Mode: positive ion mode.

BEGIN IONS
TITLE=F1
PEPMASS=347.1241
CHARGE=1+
69.0697 4 C5H9+
72.0806 8 C4H10N+
84.0806 58 C5H10N+
86.0962 21 C5H12N+
87.0438 22 C4H7O2+
87.0994 10
100.0391 12 C4H6NO2+
102.0911 21 C5H12NO+
115.0387 100 C5H7O3+
154.0861 7 C8H12NO2+
165.1020 6 C9H13N2O+
168.1024 4 C9H14NO2+
184.0968 11 C9H14NO3+
186.1687 5
201.1234 17
227.1183 10 C14H15N2O+
233.1495 10
241.0973 17 C14H13N2O2+
243.1126 5 C14H15N2O2+
255.1131 74 C15H15N2O2+ (C2H4O4 lost)
269.0924 16 C15H13N2O3+ (C2H6O3 lost)
283.1084 19 C16H15N2O3+ (CH2O2 + H2O lost)
285.1242 4 C16H17N2O3+ (CH2O3 lost)
301.1187 30 C16H17N2O4+ (CH2O2 lost)
311.1043 8
315.1569 4
END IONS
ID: Best ion formula, uncertain: C17H19N2O6+. (p = 0.83). RT = 248 s

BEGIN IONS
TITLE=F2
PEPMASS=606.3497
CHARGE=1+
84.0808 5 C5H10N+
86.0964 15 C5H12N+
136.0758 22 C8H10NO+
199.1807 12 C11H23N2O+
201.1234 5 C9H17N2O3+
202.1267 4
203.1285 5
227.1757 5 C12H23N2O2+
233.1288 100 C13H17N2O2+
261.1236 52 C14H17N2O3+
265.1187 16 C13H17N2O4+
283.1294 22 C13H19N2O5+
362.1710 26 C18H24N3O5+
380.1820 85 C18H26N3O6+
END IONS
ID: Likely formula C30H47N5O8 ([M+H]+, ion C30H48N5O8+). (p = 0.99). RT = 245 s

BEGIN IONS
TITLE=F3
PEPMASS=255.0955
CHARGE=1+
55.0542 12 C4H7+
67.0540 5 C5H7+
69.0698 20 C5H9+
70.0650 10 C4H8N+
72.0806 26
81.0696 6 C6H9+
85.0646 7
86.0963 100
93.0699 4 C7H9+
95.0855 8 C7H11+
105.0699 26 C8H9+
114.0914 10
152.8070 4
169.0761 6 C11H9N2+ (C4H6S lost)
179.0620 4
255.0963 19 precursor
END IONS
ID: Formula only (level 4): ion C15H15N2S+; adduct uncertain. RT = 248 s

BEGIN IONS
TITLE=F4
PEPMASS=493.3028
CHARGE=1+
70.0653 8 C4H8N+
72.0809 72 C4H10N+
86.0965 95 C5H12N+
120.0809 7 C8H10N+
136.0759 11 C8H10NO+
165.0546 4 C9H9O3+
166.0865 4 C9H12NO2+
169.1336 7 C9H17N2O+
171.1494 100 C9H19N2O+
182.0815 21 C9H12NO3+
185.1650 11 C10H21N2O+
199.1444 69 C10H19N2O2+
213.1604 4 C11H21N2O2+
230.1577 5
233.1319 15 C18H17+
261.1273 7 C19H17O+
267.2065 5 C15H27N2O2+
277.1190 11 C14H17N2O4+
295.1658 59 C15H23N2O4+
312.2289 10 C16H30N3O3+
END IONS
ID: Likely formula C25H40N4O6 ([M+H]+, ion C25H41N4O6+). (p = 0.98). RT = 244 s.
Ranked candidates for C25H40N4O6 [M+H]+: CCC(C)C(NC(=O)C(NC(=O)C(N)C(C)C)C(C)C)C(=O)NC(Cc1ccc(O)cc1)C(=O)O (in silico): 0.13; CC(C)CC(NC(=O)C(NC(=O)C(N)C(C)C)C(C)C)C(=O)NC(Cc1ccc(O)cc1)C(=O)O (in silico): 0.04; something else: 0.83

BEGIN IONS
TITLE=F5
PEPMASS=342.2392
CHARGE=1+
70.0651 100 C4H8N+
86.0964 16 C5H12N+
183.1496 12 C10H19N2O+
229.1553 50 C11H21N2O3+
END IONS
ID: Putatively diprotin A (C17H31N3O4, [M+H]+): CCC(C)C(N)C(=O)N1CCCC1C(=O)NC(C(=O)O)C(C)CC No standard was run, so an isomer is possible. RT = 243 s

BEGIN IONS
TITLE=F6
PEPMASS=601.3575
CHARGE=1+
84.0808 60 C5H10N+
85.0842 16
100.0394 20 C4H6NO2+
101.0428 5
102.0914 24 C5H12NO+
103.0948 7
138.0916 6 C8H12NO+
154.0865 13 C8H12NO2+
155.0899 7
165.1026 15 C9H13N2O+
166.0867 12 C9H12NO2+
166.1058 8
167.0900 7
183.1133 21 C9H15N2O2+
184.0972 4 C9H14NO3+
184.1166 12
201.1238 100 C9H17N2O3+
202.1270 63
203.1290 30
283.1301 9
284.1332 11 C10H22NO8+
285.1354 8 C15H17N4O2+
302.1439 4 C10H24NO9+
401.2409 19
402.2438 37 C15H36N3O9+
403.2461 55 C22H33N3O4+•
END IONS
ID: Ion formula C27H49N6O9+; adduct and structure open. (p = 1.00). RT = 245 s

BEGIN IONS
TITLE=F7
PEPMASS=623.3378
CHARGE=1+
84.0807 1 C5H10N+
106.0626 3 C5H9NNa+
123.0049 1 C4H4NaO3+
123.0892 4 C5H12N2Na+
179.1158 1 C8H16N2NaO+
205.0947 1 C9H14N2NaO2+
223.1055 8 C9H16N2NaO3+
225.1212 1 C9H18N2NaO3+
241.1162 1 C9H18N2NaO4+
279.2160 3
306.1792 1 C14H25N3NaO3+
323.1215 2
323.2056 13
341.2163 1
377.2166 1
379.2325 1
405.2110 1
406.1955 1 C18H29N3NaO6+
423.2219 10 C18H32N4NaO6+
479.3325 1
523.2380 1 C22H36N4NaO9+
523.3211 7 C23H44N6NaO6+
579.3480 1 C26H48N6NaO7+ (CO2 lost)
623.3364 100 precursor
END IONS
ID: Ion formula C27H48N6NaO9+; adduct and structure open. (p = 0.99). RT = 245 s

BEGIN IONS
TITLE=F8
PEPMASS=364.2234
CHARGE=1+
70.0651 6 C4H8N+
72.0807 100 C4H10N+
84.0807 7 C5H10N+
110.0714 50 C5H8N3+
120.0809 15 C8H10N+
154.0845 4
156.0770 11 C6H10N3O2+
166.0869 7 C9H12NO2+
171.1497 38 C9H19N2O+
191.1071 5 C12H15O2+
199.1443 5 C10H19N2O2+
251.1377 9
300.1724 6
END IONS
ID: Likely formula C19H29N3O4 ([M+H]+, ion C19H30N3O4+). (p = 0.94). RT = 244 s.
Ranked candidates for C19H29N3O4 [M+H]+: Val-Val-Phe, CC(C)C(N)C(=O)NC(C(=O)NC(Cc1ccccc1)C(=O)O)C(C)C: 0.18; something else: 0.82

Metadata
Species: Streptomyces coelicolor
Instrument: Orbitrap ID-X
Preparation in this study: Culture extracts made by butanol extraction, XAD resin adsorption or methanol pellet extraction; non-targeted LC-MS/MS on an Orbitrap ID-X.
Method: Orbitrap ID-X LC-MS/MS
Extract: butanol
Project: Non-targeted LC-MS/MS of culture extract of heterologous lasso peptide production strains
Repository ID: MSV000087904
